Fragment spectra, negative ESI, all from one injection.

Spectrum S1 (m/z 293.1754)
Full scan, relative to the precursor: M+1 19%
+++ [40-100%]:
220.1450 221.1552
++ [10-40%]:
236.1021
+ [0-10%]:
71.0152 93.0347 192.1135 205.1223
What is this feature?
Composition C17H25O4-; not identified further. Possibly formed in the source. Estimated probability 1.00. Retention 58 s.

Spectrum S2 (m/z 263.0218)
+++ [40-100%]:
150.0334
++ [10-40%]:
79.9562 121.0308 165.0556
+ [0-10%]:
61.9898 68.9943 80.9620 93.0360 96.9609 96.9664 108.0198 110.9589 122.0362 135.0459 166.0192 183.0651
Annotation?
Assigned ions: 183.0651 C9H11O4-, 165.0556 C9H9O3-, 96.9609 HO4S-. Ion C9H11O7S-, likely [M-H]- of C9H12O7S; structure open. Estimated probability 0.99. Retention 43 s.
Candidates for C9H12O7S [M-H]-, with the chance of each: COc1cc(C(O)COS(=O)(=O)O)ccc1O (in silico) 0.14; 3-methoxy-4-hydroxyphenylglycol sulfate, COc1cc(C(CO)OS(=O)(=O)O)ccc1O 0.13; COc1cc(C(O)CO)ccc1OS(=O)(=O)O 0.11; other 0.62

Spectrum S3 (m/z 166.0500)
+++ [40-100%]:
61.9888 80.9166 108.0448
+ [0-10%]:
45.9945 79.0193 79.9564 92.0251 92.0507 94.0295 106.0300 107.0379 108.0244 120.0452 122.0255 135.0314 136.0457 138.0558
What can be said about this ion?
Assigned ions: 138.0558 C7H8NO2-, 120.0452 C7H6NO-, 108.0448 C6H6NO-, 94.0295 C5H4NO-, 92.0507 C6H6N-. Composition C8H8NO3-; not identified further. Estimated probability 1.00. Retention 81 s.

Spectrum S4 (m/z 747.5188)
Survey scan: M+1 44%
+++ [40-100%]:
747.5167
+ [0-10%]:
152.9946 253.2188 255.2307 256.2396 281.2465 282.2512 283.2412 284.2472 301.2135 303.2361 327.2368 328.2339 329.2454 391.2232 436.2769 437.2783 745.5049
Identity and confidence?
Head-group and chain ions give phosphatidylglycerol (or its isomer BMP): PG 16:0_18:1, C40H77O10P, [M-H]-. Retention 35 s.

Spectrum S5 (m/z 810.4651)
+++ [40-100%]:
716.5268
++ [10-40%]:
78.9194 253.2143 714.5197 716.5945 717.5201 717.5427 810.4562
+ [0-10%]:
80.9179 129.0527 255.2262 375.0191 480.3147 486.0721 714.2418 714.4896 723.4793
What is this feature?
Unknown. Retention 61 s.

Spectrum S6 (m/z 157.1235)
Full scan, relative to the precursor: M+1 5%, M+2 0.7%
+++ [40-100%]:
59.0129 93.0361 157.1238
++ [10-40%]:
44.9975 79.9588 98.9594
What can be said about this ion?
Assigned ions: 59.0129 C2H3O2-, 44.9975 CHO2-. Ion C9H17O2-, likely [M-H]- of C9H18O2; structure open. Estimated probability 0.96. Retention 48 s.
Candidates for C9H18O2 [M-H]-, with the chance of each: Methyl n-octanoate, CCCCCCCC(=O)OC 0.22; Heptyl acetate, CCCCCCCOC(C)=O 0.08; Isobutyl isovalerate, CC(C)COC(=O)CC(C)C 0.04; Octyl formate, CCCCCCCCOC=O 0.03; other 0.63

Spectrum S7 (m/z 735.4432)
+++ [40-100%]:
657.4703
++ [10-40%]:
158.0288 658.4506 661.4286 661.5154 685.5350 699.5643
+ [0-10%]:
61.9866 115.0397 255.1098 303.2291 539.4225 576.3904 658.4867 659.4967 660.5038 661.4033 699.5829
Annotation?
Unassigned. Retention 88 s.

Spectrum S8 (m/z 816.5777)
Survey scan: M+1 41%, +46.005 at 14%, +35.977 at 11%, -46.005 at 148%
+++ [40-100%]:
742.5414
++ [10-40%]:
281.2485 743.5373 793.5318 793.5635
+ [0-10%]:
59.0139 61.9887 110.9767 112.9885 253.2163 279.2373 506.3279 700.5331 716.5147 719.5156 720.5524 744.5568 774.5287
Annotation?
Fragments: 774.5287 C41H77NO10P-, 281.2485 C18H33O2-. Composition C44H83NO10P-; not identified further. Estimated probability 0.95. Retention 41 s.

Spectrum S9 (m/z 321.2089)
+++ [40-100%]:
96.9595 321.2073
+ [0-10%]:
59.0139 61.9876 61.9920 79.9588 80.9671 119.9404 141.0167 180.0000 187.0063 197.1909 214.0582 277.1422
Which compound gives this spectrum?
Composition C16H33O4S-; not identified further. Another ion of the same compound would help confirm this. Estimated probability 0.90. Retention 22 s.

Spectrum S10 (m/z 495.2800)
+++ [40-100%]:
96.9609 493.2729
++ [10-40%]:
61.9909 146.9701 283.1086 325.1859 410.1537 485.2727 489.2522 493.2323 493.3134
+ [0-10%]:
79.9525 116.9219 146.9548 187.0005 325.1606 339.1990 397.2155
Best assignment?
Unassigned. Retention 25 s.

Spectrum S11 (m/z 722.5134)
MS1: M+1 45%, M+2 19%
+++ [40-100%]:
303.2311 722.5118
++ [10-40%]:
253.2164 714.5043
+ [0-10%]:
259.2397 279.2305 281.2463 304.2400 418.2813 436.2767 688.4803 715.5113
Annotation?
Fragments: 303.2311 C20H31O2-, 281.2463 C18H33O2-, 253.2164 C16H29O2-. Ion C41H73NO7P-, likely [M-H]- of C41H74NO7P; structure open. Estimated probability 0.95. Retention 36 s.

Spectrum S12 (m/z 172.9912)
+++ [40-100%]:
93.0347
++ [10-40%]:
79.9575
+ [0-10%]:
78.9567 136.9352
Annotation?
[M-H]- of C6H6O4S: Phenylsulfate, O=S(=O)(O)Oc1ccccc1. Class: Organic sulfuric acids and derivatives. Estimated probability 0.93. Retention 27 s.
Candidates for C6H6O4S [M-H]-, with the chance of each: Phenylsulfate, O=S(=O)(O)Oc1ccccc1 0.93; other 0.07

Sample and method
Species: Homo sapiens
Instrument: ABI Sciex 6600 TripleTOF
Material: Cultured cells
Strain: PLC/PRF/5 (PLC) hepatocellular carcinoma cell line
Genotype: circLARP2 knockout
Sample: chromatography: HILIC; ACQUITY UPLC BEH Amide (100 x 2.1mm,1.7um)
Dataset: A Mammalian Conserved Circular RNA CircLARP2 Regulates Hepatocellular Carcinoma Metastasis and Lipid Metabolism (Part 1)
